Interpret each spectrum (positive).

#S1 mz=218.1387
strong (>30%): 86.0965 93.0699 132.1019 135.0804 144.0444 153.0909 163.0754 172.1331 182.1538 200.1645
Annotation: The ion is C10H20NO4+. (p = 1.00). Observed at 2.3 min.
Peak formulas, by exact mass: 86.0965 = C5H12N+; 93.0699 = C7H9+; 132.1019 = C6H14NO2+ (C4H6O2 lost); 135.0804 = C9H11O+ (CH9NO3 lost); 153.0909 = C9H13O2+ (CH7NO2 lost); 172.1331 = C9H18NO2+ (CH2O2 lost)

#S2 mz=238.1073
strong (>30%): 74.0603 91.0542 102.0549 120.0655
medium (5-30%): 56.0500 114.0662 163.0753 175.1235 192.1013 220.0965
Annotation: Level 3: C12H15NO4 | [M+H]+ | CC(O)C(NC(=O)Cc1ccccc1)C(=O)O or isomer. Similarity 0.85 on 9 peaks. Observed at 2.3 min.
Peak formulas, by exact mass: 56.0500 = C3H6N+; 74.0603 = C3H8NO+; 91.0542 = C7H7+; 102.0549 = C4H8NO2+; 120.0655 = C4H10NO3+; 192.1013 = C11H14NO2+ (CH2O2 lost); 220.0965 = C12H14NO3+ (H2O lost)

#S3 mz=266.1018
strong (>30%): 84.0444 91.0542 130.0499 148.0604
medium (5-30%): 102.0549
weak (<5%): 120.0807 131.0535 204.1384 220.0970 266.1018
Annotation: Putatively N-Phenylacetylglutamic acid (C13H15NO5, [M+H]+): O=C(O)CCC(NC(=O)Cc1ccccc1)C(=O)O. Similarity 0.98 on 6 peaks. Observed at 2.3 min.
Peak formulas, by exact mass: 84.0444 = C4H6NO+; 91.0542 = C7H7+ benzyl/tropylium; 102.0549 = C4H8NO2+; 130.0499 = C5H8NO3+; 148.0604 = C5H10NO4+ (*NC(CCC(=O)O)C(=O)O); 220.0970 = C12H14NO3+ (CH2O2 lost); 266.1018 = C13H16NO5+ (precursor)

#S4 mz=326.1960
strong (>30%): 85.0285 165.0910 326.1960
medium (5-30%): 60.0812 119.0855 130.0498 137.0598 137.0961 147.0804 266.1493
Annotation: Fragments are those of a acylcarnitine. Mass fits CAR 10:3;O, C17H27NO5, as [M+H]+. Observed at 2.3 min.
Peak formulas, by exact mass: 60.0812 = C3H10N+; 85.0285 = C4H5O2+; 119.0855 = C9H11+; 130.0498 = C5H8NO3+; 137.0598 = C8H9O2+; 137.0961 = C9H13O+; 147.0804 = C10H11O+; 165.0910 = C10H13O2+; 326.1960 = C17H28NO5+ (precursor)

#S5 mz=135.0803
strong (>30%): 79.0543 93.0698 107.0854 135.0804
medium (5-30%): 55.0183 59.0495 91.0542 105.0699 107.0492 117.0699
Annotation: The ion is C9H11O+. (p = 1.00). Observed at 2.4 min.
Peak formulas, by exact mass: 55.0183 = C3H3O+ (C6H8 lost); 59.0495 = C3H7O+ (C6H4 lost); 79.0543 = C6H7+ (C3H4O lost); 91.0542 = C7H7+ (C2H4O lost); 93.0698 = C7H9+ (C2H2O lost); 105.0699 = C8H9+ (CH2O lost); 107.0492 = C7H7O+ (C2H4 lost); 107.0854 = C8H11+ (CO lost); 117.0699 = C9H9+ (H2O lost); 135.0804 = C9H11O+ (precursor)

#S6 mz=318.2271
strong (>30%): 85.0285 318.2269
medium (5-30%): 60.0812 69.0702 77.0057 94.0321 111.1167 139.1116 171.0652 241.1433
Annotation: CAR 9:0;O, C16H31NO5, [M+H]+; acylcarnitine by its class-specific fragments. The places of the oxygens and of any double bond are not determined. Observed at 2.5 min.
Peak formulas, by exact mass: 60.0812 = C3H10N+; 69.0702 = C5H9+; 85.0285 = C4H5O2+; 111.1167 = C8H15+; 139.1116 = C9H15O+; 171.0652 = C8H11O4+; 241.1433 = C13H21O4+ (C3H11NO lost); 318.2269 = C16H32NO5+ (precursor)

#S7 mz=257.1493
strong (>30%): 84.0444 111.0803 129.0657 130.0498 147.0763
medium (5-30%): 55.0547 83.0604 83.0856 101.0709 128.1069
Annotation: The ion is C12H21N2O4+. (p = 1.00). Observed at 2.5 min.
Peak formulas, by exact mass: 55.0547 = C4H7+; 83.0604 = C4H7N2+; 83.0856 = C6H11+; 84.0444 = C4H6NO+; 101.0709 = C4H9N2O+; 111.0803 = C7H11O+; 128.1069 = C7H14NO+; 129.0657 = C5H9N2O2+; 130.0498 = C5H8NO3+; 147.0763 = C5H11N2O3+

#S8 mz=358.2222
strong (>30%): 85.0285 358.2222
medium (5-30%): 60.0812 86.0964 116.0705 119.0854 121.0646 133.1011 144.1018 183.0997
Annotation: Fragments are those of a acylcarnitine. Mass fits CAR 11:2;O2, C18H31NO6, as [M+H]+. Observed at 2.6 min.
Peak formulas, by exact mass: 60.0812 = C3H10N+; 85.0285 = C4H5O2+; 86.0964 = C5H12N+; 116.0705 = C5H10NO2+; 119.0854 = C9H11+; 121.0646 = C8H9O+; 133.1011 = C10H13+; 144.1018 = C7H14NO2+; 358.2222 = C18H32NO6+ (precursor)

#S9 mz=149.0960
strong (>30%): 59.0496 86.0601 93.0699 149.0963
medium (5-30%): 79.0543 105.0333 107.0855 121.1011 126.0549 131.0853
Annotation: The ion is C10H13O+. (p = 1.00). Observed at 2.6 min.
Peak formulas, by exact mass: 59.0496 = C3H7O+ (C7H6 lost); 79.0543 = C6H7+ (C4H6O lost); 93.0699 = C7H9+ (C3H4O lost); 105.0333 = C7H5O+ (C3H8 lost); 107.0855 = C8H11+ (C2H2O lost); 121.1011 = C9H13+ (CO lost); 131.0853 = C10H11+ (H2O lost); 149.0963 = C10H13O+ (precursor)

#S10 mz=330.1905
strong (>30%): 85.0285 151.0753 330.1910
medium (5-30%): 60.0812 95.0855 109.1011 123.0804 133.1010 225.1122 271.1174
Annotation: Fragments are those of a acylcarnitine. Mass fits CAR 9:2;O2, C16H27NO6, as [M+H]+. Observed at 2.6 min.
Peak formulas, by exact mass: 60.0812 = C3H10N+; 85.0285 = C4H5O2+; 95.0855 = C7H11+; 109.1011 = C8H13+; 123.0804 = C8H11O+; 133.1010 = C10H13+; 151.0753 = C9H11O2+; 225.1122 = C12H17O4+; 271.1174 = C13H19O6+ (C3H9N lost); 330.1910 = C16H28NO6+ (precursor)

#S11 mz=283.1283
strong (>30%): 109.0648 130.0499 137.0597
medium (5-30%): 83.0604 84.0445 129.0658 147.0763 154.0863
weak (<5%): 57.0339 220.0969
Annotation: Level 3: related to the [M+H]+ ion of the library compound, CC=CC=CC(=O)NC(CCC(N)=O)C(=O)O, with +C2H2O (+42.0106 Da). (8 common, 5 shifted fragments) So [M+H]+ of C13H18N2O5. Treat the relationship as a lead only. Observed at 2.6 min.
Peak formulas, by exact mass: 57.0339 = C3H5O+; 83.0604 = C4H7N2+; 84.0445 = C4H6NO+; 109.0648 = C7H9O+; 129.0658 = C5H9N2O2+; 130.0499 = C5H8NO3+; 137.0597 = C8H9O2+; 147.0763 = C5H11N2O3+; 154.0863 = C8H12NO2+

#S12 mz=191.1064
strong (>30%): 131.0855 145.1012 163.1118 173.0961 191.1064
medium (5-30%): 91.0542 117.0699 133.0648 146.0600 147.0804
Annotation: Formula only (level 4): ion C12H15O2+; adduct uncertain. Observed at 2.6 min.
Peak formulas, by exact mass: 91.0542 = C7H7+; 117.0699 = C9H9+ (C3H6O2 lost); 131.0855 = C10H11+ (C2H4O2 lost); 133.0648 = C9H9O+ (C3H6O lost); 145.1012 = C11H13+ (CH2O2 lost); 147.0804 = C10H11O+ (C2H4O lost); 163.1118 = C11H15O+ (CO lost); 173.0961 = C12H13O+ (H2O lost); 191.1064 = C12H15O2+ (precursor)

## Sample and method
Species: Homo sapiens
Mass spectrometer: Q Exactive
Preparation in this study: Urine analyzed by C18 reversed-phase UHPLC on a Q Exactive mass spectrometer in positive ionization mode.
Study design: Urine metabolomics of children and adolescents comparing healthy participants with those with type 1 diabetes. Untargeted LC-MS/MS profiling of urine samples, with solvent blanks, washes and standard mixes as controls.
Material: urine
Clinical group: type 1 diabetes
Method: C18 RP-UHPLC positive mode, Q Exactive
Project: SEED Grants - - Urine
Repository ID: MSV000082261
